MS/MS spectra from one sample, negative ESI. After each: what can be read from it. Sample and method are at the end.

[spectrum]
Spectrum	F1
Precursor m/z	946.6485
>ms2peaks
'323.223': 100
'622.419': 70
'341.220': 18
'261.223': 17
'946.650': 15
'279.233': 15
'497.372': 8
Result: No annotation.

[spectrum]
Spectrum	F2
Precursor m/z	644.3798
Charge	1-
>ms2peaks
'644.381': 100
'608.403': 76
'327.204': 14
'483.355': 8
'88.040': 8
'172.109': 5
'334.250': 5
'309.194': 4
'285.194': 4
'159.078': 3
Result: Likely formula C31H55N5O7 ([M+Cl]-, ion C31H55ClN5O7-). Class: Peptidomimetics. Estimated probability 0.94.
Peak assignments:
- 644.381 precursor
- 608.403 C31H54N5O7- (HCl lost)
- 483.355 C25H47N4O5-
- 334.250 C19H32N3O2-
- 327.204 C15H27N4O4-
- 309.194 C15H25N4O3-
- 285.194 C13H25N4O3-
- 172.109 C7H14N3O2-
- 159.078 C6H11N2O3-
- 88.040 C3H6NO2-

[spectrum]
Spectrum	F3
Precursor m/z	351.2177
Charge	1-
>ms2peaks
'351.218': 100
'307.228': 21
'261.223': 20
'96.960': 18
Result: Likely formula C20H32O5 ([M-H]-, ion C20H31O5-). Class: Prenol lipids. Estimated probability 0.92.
Peak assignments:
- 351.218 precursor
- 307.228 C19H31O3- (CO2 lost)
- 261.223 C18H29O- (C2H2O4 lost)

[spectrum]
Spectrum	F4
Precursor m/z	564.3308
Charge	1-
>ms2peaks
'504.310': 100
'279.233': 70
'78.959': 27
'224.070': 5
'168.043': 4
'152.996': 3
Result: lysophosphatidylcholine; LPC 18:2; C26H50NO7P; [M+HCOO]-.
Peak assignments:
- 504.310 C25H47NO7P- (C2H4O2 lost)
- 279.233 C18H31O2-
- 224.070 C7H15NO5P-
- 78.959 O3P-

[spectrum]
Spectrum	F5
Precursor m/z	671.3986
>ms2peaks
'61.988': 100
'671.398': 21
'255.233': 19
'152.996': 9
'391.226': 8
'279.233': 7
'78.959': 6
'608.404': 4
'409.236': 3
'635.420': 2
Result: Not annotated.

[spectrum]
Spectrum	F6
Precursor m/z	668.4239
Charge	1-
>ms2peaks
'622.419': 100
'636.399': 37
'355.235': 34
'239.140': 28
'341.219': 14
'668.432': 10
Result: Ion formula C33H58N5O9-; adduct and structure open. Estimated probability 0.96.
Peak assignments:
- 668.432 precursor
- 636.399 C32H54N5O8- (CH4O lost)
- 622.419 C32H56N5O7- (CH2O2 lost)
- 355.235 C17H31N4O4-
- 239.140 C12H19N2O3-

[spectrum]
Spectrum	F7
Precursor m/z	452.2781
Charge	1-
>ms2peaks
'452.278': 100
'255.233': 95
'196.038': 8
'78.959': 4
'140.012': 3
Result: lysophosphatidylethanolamine; LPE 16:0; C21H44NO7P; [M-H]-. The spectrum gives chain length, not branching or attachment site.
Peak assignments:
- 452.278 precursor
- 255.233 C16H31O2-
- 196.038 C5H11NO5P-
- 78.959 O3P-

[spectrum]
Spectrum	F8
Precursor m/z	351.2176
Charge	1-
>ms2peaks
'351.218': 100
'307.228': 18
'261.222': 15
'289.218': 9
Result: Likely formula C20H32O5 ([M-H]-, ion C20H31O5-). Class: Prenol lipids. Estimated probability 0.97.
Peak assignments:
- 351.218 precursor
- 307.228 C19H31O3- (CO2 lost)
- 289.218 C19H29O2- (CH2O3 lost)
- 261.222 C18H29O- (C2H2O4 lost)

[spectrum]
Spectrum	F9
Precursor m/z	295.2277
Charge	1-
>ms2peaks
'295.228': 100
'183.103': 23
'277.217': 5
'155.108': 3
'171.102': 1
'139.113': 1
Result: Ion formula C18H31O3-; adduct and structure open. Class: Fatty Acyls. Estimated probability 1.00.
Peak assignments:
- 295.228 precursor
- 277.217 C18H29O2- (H2O lost)
- 183.103 C10H15O3-
- 155.108 C9H15O2-

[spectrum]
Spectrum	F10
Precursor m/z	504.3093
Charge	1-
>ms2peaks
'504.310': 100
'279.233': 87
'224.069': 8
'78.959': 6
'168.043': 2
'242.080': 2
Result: Likely formula C25H48NO7P ([M-H]-, ion C25H47NO7P-). Class: Glycerophospholipids. Estimated probability 0.99.
Chance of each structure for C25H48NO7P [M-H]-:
- 0.13 CCCCCC=CCC=CCCCCCCCC(=O)OCC(O)COP(=O)(O)OCCN(C)C (in silico)
- 0.13 CCCCCC=CCC=CCCCCCCCC(=O)OC(CO)COP(=O)(O)OCCN(C)C
- 0.74 none of these
Peak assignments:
- 504.310 precursor
- 279.233 C18H31O2-
- 224.069 C7H15NO5P-
- 78.959 O3P-

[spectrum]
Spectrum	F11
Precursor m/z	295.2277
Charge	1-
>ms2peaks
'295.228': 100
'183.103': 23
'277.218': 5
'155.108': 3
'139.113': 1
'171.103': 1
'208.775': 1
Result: Ion formula C18H31O3-; adduct and structure open. Class: Fatty Acyls. Estimated probability 1.00.
Peak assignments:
- 295.228 precursor
- 277.218 C18H29O2- (H2O lost)
- 183.103 C10H15O3-
- 171.103 C9H15O3-
- 155.108 C9H15O2-
- 139.113 C9H15O-

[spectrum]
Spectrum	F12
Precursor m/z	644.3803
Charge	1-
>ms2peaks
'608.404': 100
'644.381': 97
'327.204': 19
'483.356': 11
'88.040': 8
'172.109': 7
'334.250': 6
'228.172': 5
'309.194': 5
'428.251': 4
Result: Likely formula C31H55N5O7 ([M+Cl]-, ion C31H55ClN5O7-). Class: Peptidomimetics. Estimated probability 0.94.
Peak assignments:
- 644.381 precursor
- 608.404 C31H54N5O7- (HCl lost)
- 334.250 C19H32N3O2-
- 327.204 C15H27N4O4-
- 309.194 C15H25N4O3-
- 228.172 C11H22N3O2-
- 172.109 C7H14N3O2-
- 88.040 C3H6NO2-

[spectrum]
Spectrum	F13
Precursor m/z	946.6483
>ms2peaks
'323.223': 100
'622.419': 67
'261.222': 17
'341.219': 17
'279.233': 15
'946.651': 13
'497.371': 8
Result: Unknown.

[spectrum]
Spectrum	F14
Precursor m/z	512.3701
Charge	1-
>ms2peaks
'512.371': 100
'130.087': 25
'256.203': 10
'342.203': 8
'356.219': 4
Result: Likely formula C27H51N3O6 ([M-H]-, ion C27H50N3O6-). Estimated probability 0.97.
Peak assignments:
- 512.371 precursor
- 356.219 C17H30N3O5-
- 342.203 C16H28N3O5-
- 256.203 C13H26N3O2-
- 130.087 C6H12NO2-

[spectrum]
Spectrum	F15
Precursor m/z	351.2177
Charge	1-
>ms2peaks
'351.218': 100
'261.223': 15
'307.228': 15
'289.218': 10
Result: Likely formula C20H32O5 ([M-H]-, ion C20H31O5-). Class: Prenol lipids. Estimated probability 0.97.
Peak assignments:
- 351.218 precursor
- 307.228 C19H31O3- (CO2 lost)
- 289.218 C19H29O2- (CH2O3 lost)
- 261.223 C18H29O- (C2H2O4 lost)

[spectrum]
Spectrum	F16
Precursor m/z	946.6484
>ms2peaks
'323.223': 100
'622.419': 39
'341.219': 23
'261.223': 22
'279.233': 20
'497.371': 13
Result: Unknown.

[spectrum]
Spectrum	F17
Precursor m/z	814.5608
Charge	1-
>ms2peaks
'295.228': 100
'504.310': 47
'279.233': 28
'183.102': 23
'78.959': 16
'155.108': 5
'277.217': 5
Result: Ion formula C44H81NO10P-; adduct and structure open. Class: Glycerophospholipids. Estimated probability 0.93.
Peak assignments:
- 504.310 C25H47NO7P-
- 295.228 C18H31O3-
- 279.233 C18H31O2-
- 277.217 C18H29O2-
- 183.102 C10H15O3-
- 155.108 C9H15O2-
- 78.959 O3P-

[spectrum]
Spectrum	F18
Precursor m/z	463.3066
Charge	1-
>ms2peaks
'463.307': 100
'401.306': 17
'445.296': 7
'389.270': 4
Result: Ion formula C27H43O6-; adduct and structure open. Estimated probability 1.00.
Peak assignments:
- 463.307 precursor
- 445.296 C27H41O5- (H2O lost)
- 401.306 C26H41O3- (CH2O3 lost)
- 389.270 C24H37O4- (C3H6O2 lost)

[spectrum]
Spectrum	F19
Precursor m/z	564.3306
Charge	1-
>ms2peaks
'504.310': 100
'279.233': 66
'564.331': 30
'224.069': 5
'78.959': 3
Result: Level 3: LPC 18:2 | C26H50NO7P | [M+HCOO]-.
Peak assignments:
- 564.331 precursor
- 504.310 C25H47NO7P- (C2H4O2 lost)
- 279.233 C18H31O2-
- 224.069 C7H15NO5P-

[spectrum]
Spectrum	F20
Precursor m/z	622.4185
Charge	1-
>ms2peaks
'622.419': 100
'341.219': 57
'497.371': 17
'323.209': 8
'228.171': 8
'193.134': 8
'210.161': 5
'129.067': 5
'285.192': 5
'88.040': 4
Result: Likely formula C32H57N5O7 ([M-H]-, ion C32H56N5O7-). Class: Peptidomimetics. Estimated probability 0.96.
Peak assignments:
- 622.419 precursor
- 497.371 C26H49N4O5-
- 341.219 C16H29N4O4-
- 323.209 C16H27N4O3-
- 228.171 C11H22N3O2-
- 210.161 C11H20N3O-
- 193.134 C11H17N2O-
- 129.067 C5H9N2O2-
- 88.040 C3H6NO2-

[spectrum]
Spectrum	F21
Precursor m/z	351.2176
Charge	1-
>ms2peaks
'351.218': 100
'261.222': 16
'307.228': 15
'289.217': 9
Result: Likely formula C20H32O5 ([M-H]-, ion C20H31O5-). Class: Prenol lipids. Estimated probability 0.97.
Peak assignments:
- 351.218 precursor
- 307.228 C19H31O3- (CO2 lost)
- 289.217 C19H29O2- (CH2O3 lost)
- 261.222 C18H29O- (C2H2O4 lost)

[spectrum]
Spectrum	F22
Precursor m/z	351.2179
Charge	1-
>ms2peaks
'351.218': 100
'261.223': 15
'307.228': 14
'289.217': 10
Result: Likely formula C20H32O5 ([M-H]-, ion C20H31O5-). Class: Prenol lipids. Estimated probability 0.97.
Peak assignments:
- 351.218 precursor
- 307.228 C19H31O3- (CO2 lost)
- 289.217 C19H29O2- (CH2O3 lost)
- 261.223 C18H29O- (C2H2O4 lost)

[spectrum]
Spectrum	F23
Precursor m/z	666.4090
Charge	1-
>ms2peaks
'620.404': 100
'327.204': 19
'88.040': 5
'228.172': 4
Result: Ion formula C33H56N5O9-; adduct and structure open. Class: Peptidomimetics. Estimated probability 0.99.
Peak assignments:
- 620.404 C32H54N5O7- (CH2O2 lost)
- 327.204 C15H27N4O4-
- 228.172 C11H22N3O2-
- 88.040 C3H6NO2-

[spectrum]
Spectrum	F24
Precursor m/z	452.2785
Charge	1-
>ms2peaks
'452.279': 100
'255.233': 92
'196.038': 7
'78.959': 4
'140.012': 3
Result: Lipid: LPE 16:0 (C21H44NO7P, [M-H]-).
Peak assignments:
- 452.279 precursor
- 255.233 C16H31O2-
- 196.038 C5H11NO5P-

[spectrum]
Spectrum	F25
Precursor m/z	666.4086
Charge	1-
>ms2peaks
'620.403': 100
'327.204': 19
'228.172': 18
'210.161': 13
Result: Ion formula C33H56N5O9-; adduct and structure open. Estimated probability 0.99.
Peak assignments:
- 620.403 C32H54N5O7- (CH2O2 lost)
- 327.204 C15H27N4O4-
- 228.172 C11H22N3O2-
- 210.161 C11H20N3O-

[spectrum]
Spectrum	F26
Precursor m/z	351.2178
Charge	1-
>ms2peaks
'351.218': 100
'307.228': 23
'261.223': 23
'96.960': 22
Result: Likely formula C20H32O5 ([M-H]-, ion C20H31O5-). Estimated probability 0.92.
Peak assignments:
- 351.218 precursor
- 307.228 C19H31O3- (CO2 lost)
- 261.223 C18H29O- (C2H2O4 lost)

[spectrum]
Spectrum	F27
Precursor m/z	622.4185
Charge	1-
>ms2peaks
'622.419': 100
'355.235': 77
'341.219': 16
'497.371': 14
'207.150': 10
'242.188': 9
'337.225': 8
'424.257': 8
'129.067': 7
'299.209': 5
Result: Likely formula C32H57N5O7 ([M-H]-, ion C32H56N5O7-). Class: Peptidomimetics. Estimated probability 0.96.
Peak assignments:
- 622.419 precursor
- 497.371 C26H49N4O5-
- 424.257 C20H34N5O5-
- 355.235 C17H31N4O4-
- 341.219 C16H29N4O4-
- 337.225 C17H29N4O3-
- 299.209 C14H27N4O3-
- 242.188 C12H24N3O2-
- 207.150 C12H19N2O-
- 129.067 C5H9N2O2-

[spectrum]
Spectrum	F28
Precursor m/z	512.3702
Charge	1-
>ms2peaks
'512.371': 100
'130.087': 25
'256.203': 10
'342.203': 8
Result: Likely formula C27H51N3O6 ([M-H]-, ion C27H50N3O6-). Estimated probability 0.96.
Peak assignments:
- 512.371 precursor
- 342.203 C16H28N3O5-
- 256.203 C13H26N3O2-
- 130.087 C6H12NO2-

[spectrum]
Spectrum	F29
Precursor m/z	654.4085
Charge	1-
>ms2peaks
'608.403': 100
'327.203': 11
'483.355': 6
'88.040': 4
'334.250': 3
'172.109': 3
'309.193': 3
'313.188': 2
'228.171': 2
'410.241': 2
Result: Ion formula C32H56N5O9-; adduct and structure open. Class: Peptidomimetics. Estimated probability 1.00.
Peak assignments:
- 608.403 C31H54N5O7- (CH2O2 lost)
- 88.040 C3H6NO2-

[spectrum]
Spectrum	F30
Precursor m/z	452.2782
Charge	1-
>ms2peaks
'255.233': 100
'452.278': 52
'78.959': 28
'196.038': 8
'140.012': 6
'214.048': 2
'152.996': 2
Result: [M-H]- of LPE 16:0, C21H44NO7P (rule-based lipid annotation).
Peak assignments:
- 452.278 precursor
- 255.233 C16H31O2-
- 196.038 C5H11NO5P-
- 140.012 C2H7NO4P-
- 78.959 O3P-

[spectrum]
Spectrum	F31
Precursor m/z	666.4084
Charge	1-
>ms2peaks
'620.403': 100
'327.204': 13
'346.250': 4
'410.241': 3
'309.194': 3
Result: Ion formula C33H56N5O9-; adduct and structure open. Class: Peptidomimetics. Estimated probability 0.99.
Peak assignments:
- 620.403 C32H54N5O7- (CH2O2 lost)
- 327.204 C15H27N4O4-

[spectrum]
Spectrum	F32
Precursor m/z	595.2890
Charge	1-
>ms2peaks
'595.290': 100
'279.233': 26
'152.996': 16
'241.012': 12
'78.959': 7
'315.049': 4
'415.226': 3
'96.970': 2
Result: Lipid: LPI 18:2 (C27H49O12P, [M-H]-).
Peak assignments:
- 595.290 precursor
- 415.226 C21H36O6P-
- 315.049 C9H16O10P-
- 279.233 C18H31O2-
- 241.012 C6H10O8P-
- 152.996 C3H6O5P-
- 96.970 H2O4P-
- 78.959 O3P-

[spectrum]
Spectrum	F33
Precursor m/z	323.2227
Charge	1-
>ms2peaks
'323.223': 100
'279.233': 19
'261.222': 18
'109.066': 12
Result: Likely formula C19H32O4 ([M-H]-, ion C19H31O4-). Estimated probability 0.99.
Peak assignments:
- 323.223 precursor
- 279.233 C18H31O2- (CO2 lost)
- 261.222 C18H29O- (CH2O3 lost)
- 109.066 C7H9O-

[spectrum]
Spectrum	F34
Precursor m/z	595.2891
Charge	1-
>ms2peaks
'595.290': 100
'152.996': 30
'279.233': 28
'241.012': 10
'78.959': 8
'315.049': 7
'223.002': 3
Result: lysophosphatidylinositol; LPI 18:2; C27H49O12P; [M-H]-.
Peak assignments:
- 595.290 precursor
- 315.049 C9H16O10P-
- 279.233 C18H31O2-
- 241.012 C6H10O8P-
- 223.002 C6H8O7P-
- 152.996 C3H6O5P-
- 78.959 O3P-

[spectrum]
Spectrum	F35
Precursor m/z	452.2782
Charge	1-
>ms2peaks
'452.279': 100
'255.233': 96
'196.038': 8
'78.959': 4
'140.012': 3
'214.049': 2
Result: LPE 16:0, C21H44NO7P, [M-H]-; lysophosphatidylethanolamine by its class-specific fragments. Branching and the place of the chain on the backbone are not determined.
Peak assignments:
- 452.279 precursor
- 255.233 C16H31O2-
- 196.038 C5H11NO5P-

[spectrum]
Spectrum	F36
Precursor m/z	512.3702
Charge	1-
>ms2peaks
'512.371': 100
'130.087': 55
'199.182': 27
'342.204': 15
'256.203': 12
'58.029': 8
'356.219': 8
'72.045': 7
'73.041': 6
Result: Likely formula C27H51N3O6 ([M-H]-, ion C27H50N3O6-). Estimated probability 0.96.
Peak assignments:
- 512.371 precursor
- 356.219 C17H30N3O5-
- 342.204 C16H28N3O5-
- 256.203 C13H26N3O2-
- 199.182 C11H23N2O-
- 130.087 C6H12NO2-
- 73.041 C2H5N2O-
- 72.045 C3H6NO-
- 58.029 C2H4NO-

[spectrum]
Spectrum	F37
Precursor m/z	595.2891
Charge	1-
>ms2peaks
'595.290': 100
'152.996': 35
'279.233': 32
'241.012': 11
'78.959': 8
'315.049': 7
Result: LPI 18:2, C27H49O12P, [M-H]-; lysophosphatidylinositol by its class-specific fragments.
Peak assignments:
- 595.290 precursor
- 315.049 C9H16O10P-
- 279.233 C18H31O2-
- 241.012 C6H10O8P-
- 152.996 C3H6O5P-
- 78.959 O3P-

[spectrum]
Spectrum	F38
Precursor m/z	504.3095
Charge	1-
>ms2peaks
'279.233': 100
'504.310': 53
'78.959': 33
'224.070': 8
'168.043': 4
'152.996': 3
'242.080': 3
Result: Likely formula C25H48NO7P ([M-H]-, ion C25H47NO7P-). Class: Glycerophospholipids. Estimated probability 0.99.
Chance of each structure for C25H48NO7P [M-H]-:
- 0.13 CCCCCC=CCC=CCCCCCCCC(=O)OCC(O)COP(=O)(O)OCCN(C)C (in silico)
- 0.13 CCCCCC=CCC=CCCCCCCCC(=O)OC(CO)COP(=O)(O)OCCN(C)C
- 0.74 none of these
Peak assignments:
- 504.310 precursor
- 279.233 C18H31O2-
- 224.070 C7H15NO5P-
- 78.959 O3P-
